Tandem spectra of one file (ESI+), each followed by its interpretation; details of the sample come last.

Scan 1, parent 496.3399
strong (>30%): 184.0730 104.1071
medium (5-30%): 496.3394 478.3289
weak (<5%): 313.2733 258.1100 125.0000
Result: lysophosphatidylcholine; LPC 16:0; C24H50NO7P; [M+H]+. Retention 1177 s.
Assigned peaks: 104.1071 = C5H14NO+; 184.0730 = C5H15NO4P+; 478.3289 = C24H49NO6P+; 496.3394 = precursor

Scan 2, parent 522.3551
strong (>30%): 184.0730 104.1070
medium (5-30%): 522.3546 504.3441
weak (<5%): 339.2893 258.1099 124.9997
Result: Fragments are those of a lysophosphatidylcholine. Mass fits LPC 18:1, C26H52NO7P, as [M+H]+. Retention 1197 s.
Assigned peaks: 104.1070 = C5H14NO+; 184.0730 = C5H15NO4P+; 504.3441 = C26H51NO6P+; 522.3546 = precursor

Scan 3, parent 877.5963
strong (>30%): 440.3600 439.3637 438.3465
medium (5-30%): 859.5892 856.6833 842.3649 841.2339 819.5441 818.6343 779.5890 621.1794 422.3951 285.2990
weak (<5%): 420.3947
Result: Not annotated. Retention 1200 s.

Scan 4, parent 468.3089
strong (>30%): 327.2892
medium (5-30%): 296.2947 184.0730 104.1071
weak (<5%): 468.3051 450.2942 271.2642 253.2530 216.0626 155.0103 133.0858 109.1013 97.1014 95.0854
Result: Composition C22H47NO7P+; not identified further. Retention 1215 s.
Assigned peaks: 104.1071 = C5H14NO+; 184.0730 = C5H15NO4P+; 296.2947 = C19H38NO+; 327.2892 = C20H39O3+; 468.3051 = precursor

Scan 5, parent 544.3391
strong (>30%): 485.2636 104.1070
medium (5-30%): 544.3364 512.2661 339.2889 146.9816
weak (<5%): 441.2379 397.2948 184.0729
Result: [M+Na]+ of LPC 18:1, C26H52NO7P; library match, given at the level the spectrum supports. Retention 1227 s.
Assigned peaks: 104.1070 = C5H14NO+; 146.9816 = C2H5NaO4P+; 339.2889 = C21H39O3+; 441.2379 = C21H39NaO6P+; 485.2636 = C23H43NaO7P+; 544.3364 = precursor

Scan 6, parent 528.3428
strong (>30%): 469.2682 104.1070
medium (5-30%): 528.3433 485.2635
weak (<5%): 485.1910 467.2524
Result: Composition C26H52NNaO6P+; not identified further. Retention 1230 s.
Assigned peaks: 104.1070 = C5H14NO+; 469.2682 = C23H43NaO6P+; 528.3433 = precursor

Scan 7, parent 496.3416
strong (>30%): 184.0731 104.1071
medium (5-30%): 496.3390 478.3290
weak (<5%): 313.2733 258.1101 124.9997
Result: lysophosphatidylcholine; LPC 16:0; C24H50NO7P; [M+H]+. Retention 1241 s.
Assigned peaks: 104.1071 = C5H14NO+; 184.0731 = C5H15NO4P+; 478.3290 = C24H49NO6P+; 496.3390 = precursor

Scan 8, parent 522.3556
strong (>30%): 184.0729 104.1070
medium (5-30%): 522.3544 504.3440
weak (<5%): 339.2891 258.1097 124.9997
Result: LPC 18:1, C26H52NO7P, [M+H]+; lysophosphatidylcholine by its class-specific fragments. Retention 1259 s.
Assigned peaks: 104.1070 = C5H14NO+; 184.0729 = C5H15NO4P+; 504.3440 = C26H51NO6P+; 522.3544 = precursor

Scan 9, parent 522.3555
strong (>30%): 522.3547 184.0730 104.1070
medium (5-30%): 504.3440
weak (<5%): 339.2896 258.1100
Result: lysophosphatidylcholine; LPC 18:1; C26H52NO7P; [M+H]+. Retention 1322 s.
Assigned peaks: 104.1070 = C5H14NO+; 184.0730 = C5H15NO4P+; 504.3440 = C26H51NO6P+; 522.3547 = precursor

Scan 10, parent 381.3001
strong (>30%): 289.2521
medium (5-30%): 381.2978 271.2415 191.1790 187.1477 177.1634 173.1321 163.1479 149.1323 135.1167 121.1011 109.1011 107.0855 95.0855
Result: Ion C23H41O4+, likely [M+H]+ of C23H40O4; structure open. Retention 1344 s.
Assigned peaks: 95.0855 = C7H11+; 107.0855 = C8H11+; 109.1011 = C8H13+; 121.1011 = C9H13+; 135.1167 = C10H15+; 149.1323 = C11H17+; 163.1479 = C12H19+; 173.1321 = C13H17+; 177.1634 = C13H21+; 187.1477 = C14H19+; 191.1790 = C14H23+; 271.2415 = C20H31+; 289.2521 = C20H33O+; 381.2978 = precursor

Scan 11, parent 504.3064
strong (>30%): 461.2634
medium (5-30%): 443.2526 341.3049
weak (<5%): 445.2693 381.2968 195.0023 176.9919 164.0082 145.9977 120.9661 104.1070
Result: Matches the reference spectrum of LPE 18:0: C23H48NO7P, ion [M+Na]+. Branching and the place of the chain on the backbone are not determined. Retention 1346 s.
Assigned peaks: 104.1070 = C5H14NO+; 145.9977 = C2H6NNaO3P+; 164.0082 = C2H8NNaO4P+; 176.9919 = C3H7NaO5P+; 195.0023 = C3H9NaO6P+; 341.3049 = C21H41O3+; 381.2968 = C21H42NaO4+; 443.2526 = C21H41NaO6P+; 445.2693 = C21H43NaO6P+; 461.2634 = C21H43NaO7P+

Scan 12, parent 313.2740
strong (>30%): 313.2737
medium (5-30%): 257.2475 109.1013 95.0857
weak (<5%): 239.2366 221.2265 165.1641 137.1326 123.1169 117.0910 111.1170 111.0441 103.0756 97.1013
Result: Composition C19H37O3+; not identified further. Retention 1349 s.
Assigned peaks: 95.0857 = C7H11+; 97.1013 = C7H13+; 103.0756 = C5H11O2+; 109.1013 = C8H13+; 111.0441 = C6H7O2+; 111.1170 = C8H15+; 117.0910 = C6H13O2+; 123.1169 = C9H15+; 137.1326 = C10H17+; 165.1641 = C12H21+; 221.2265 = C16H29+; 239.2366 = C16H31O+; 257.2475 = C16H33O2+; 313.2737 = precursor

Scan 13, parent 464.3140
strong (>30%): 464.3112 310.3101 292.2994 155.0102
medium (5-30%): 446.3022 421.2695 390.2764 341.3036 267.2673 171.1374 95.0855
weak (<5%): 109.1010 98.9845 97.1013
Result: Level 3: C23H46NO6P | [M+H]+ | LPE O-18:2 or isomer. Retention 1368 s.
Assigned peaks: 95.0855 = C7H11+; 97.1013 = C7H13+; 98.9845 = H4O4P+; 109.1010 = C8H13+; 155.0102 = C3H8O5P+; 292.2994 = C20H38N+; 310.3101 = C20H40NO+; 390.2764 = C20H41NO4P+; 446.3022 = C23H45NO5P+; 464.3112 = precursor

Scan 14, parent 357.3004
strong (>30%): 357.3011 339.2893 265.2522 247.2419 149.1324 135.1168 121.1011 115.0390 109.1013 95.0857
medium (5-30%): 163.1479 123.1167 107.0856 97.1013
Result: Ion C21H41O4+, likely [M+H]+ of C21H40O4; structure open. Retention 1391 s.
Assigned peaks: 95.0857 = C7H11+; 97.1013 = C7H13+; 107.0856 = C8H11+; 109.1013 = C8H13+; 115.0390 = C5H7O3+; 121.1011 = C9H13+; 123.1167 = C9H15+; 135.1168 = C10H15+; 149.1324 = C11H17+; 163.1479 = C12H19+; 247.2419 = C18H31+; 265.2522 = C18H33O+; 339.2893 = C21H39O3+; 357.3011 = precursor

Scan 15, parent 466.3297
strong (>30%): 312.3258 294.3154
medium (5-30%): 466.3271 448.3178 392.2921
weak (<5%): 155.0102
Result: Ion C23H49NO6P+, likely [M+H]+ of C23H48NO6P; structure open. Retention 1446 s.
Assigned peaks: 294.3154 = C20H40N+; 312.3258 = C20H42NO+; 392.2921 = C20H43NO4P+; 448.3178 = C23H47NO5P+; 466.3271 = precursor

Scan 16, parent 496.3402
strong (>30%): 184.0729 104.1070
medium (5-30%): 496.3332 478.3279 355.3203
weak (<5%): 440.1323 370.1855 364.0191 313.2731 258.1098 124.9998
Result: Composition C24H51NO7P+; not identified further. Likely class: Glycerophospholipids. Retention 1449 s.
Assigned peaks: 104.1070 = C5H14NO+; 184.0729 = C5H15NO4P+; 355.3203 = C22H43O3+; 478.3279 = C24H49NO6P+

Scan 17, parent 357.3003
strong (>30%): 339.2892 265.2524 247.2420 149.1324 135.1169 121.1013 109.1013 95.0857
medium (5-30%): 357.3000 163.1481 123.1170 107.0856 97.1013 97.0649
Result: Lipid MG 18:1 (C21H40O4, [M+H]+), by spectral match. The chain is known only by its carbons and double bonds. Retention 1451 s.
Assigned peaks: 95.0857 = C7H11+; 97.0649 = C6H9O+; 97.1013 = C7H13+; 107.0856 = C8H11+; 109.1013 = C8H13+; 121.1013 = C9H13+; 123.1170 = C9H15+; 135.1169 = C10H15+; 149.1324 = C11H17+; 163.1481 = C12H19+; 247.2420 = C18H31+; 265.2524 = C18H33O+; 339.2892 = C21H39O3+; 357.3000 = precursor

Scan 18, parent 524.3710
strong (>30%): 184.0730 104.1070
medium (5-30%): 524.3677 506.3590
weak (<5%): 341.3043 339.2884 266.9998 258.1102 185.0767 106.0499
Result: lysophosphatidylcholine; LPC 18:0; C26H54NO7P; [M+H]+. Retention 1453 s.
Assigned peaks: 104.1070 = C5H14NO+; 184.0730 = C5H15NO4P+; 506.3590 = C26H53NO6P+; 524.3677 = precursor

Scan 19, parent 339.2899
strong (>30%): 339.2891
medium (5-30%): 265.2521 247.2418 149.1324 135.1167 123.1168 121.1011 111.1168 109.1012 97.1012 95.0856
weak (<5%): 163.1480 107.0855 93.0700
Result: MG 18:1, C21H40O4, [M+H-H2O]+ (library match). Retention 1457 s.
Assigned peaks: 93.0700 = C7H9+; 95.0856 = C7H11+; 97.1012 = C7H13+; 107.0855 = C8H11+; 109.1012 = C8H13+; 111.1168 = C8H15+; 121.1011 = C9H13+; 123.1168 = C9H15+; 135.1167 = C10H15+; 149.1324 = C11H17+; 163.1480 = C12H19+; 247.2418 = C18H31+; 265.2521 = C18H33O+; 339.2891 = precursor

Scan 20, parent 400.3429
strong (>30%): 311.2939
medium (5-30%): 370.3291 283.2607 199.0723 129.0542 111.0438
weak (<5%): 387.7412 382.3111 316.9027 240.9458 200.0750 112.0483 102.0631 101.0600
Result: Composition C23H46NO4+; not identified further. Retention 1516 s.
Assigned peaks: 101.0600 = C5H9O2+; 111.0438 = C6H7O2+; 129.0542 = C6H9O3+; 311.2939 = C20H39O2+

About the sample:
Species: Homo sapiens
Acquired on: LTQ Orbitrap Velos
Strain: Calu-3
Time: 36 h
Method: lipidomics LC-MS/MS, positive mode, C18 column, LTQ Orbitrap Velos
Treatment: mock infection
Extract: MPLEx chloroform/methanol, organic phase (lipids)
Material: cultured lung cells, lipid extract
Project: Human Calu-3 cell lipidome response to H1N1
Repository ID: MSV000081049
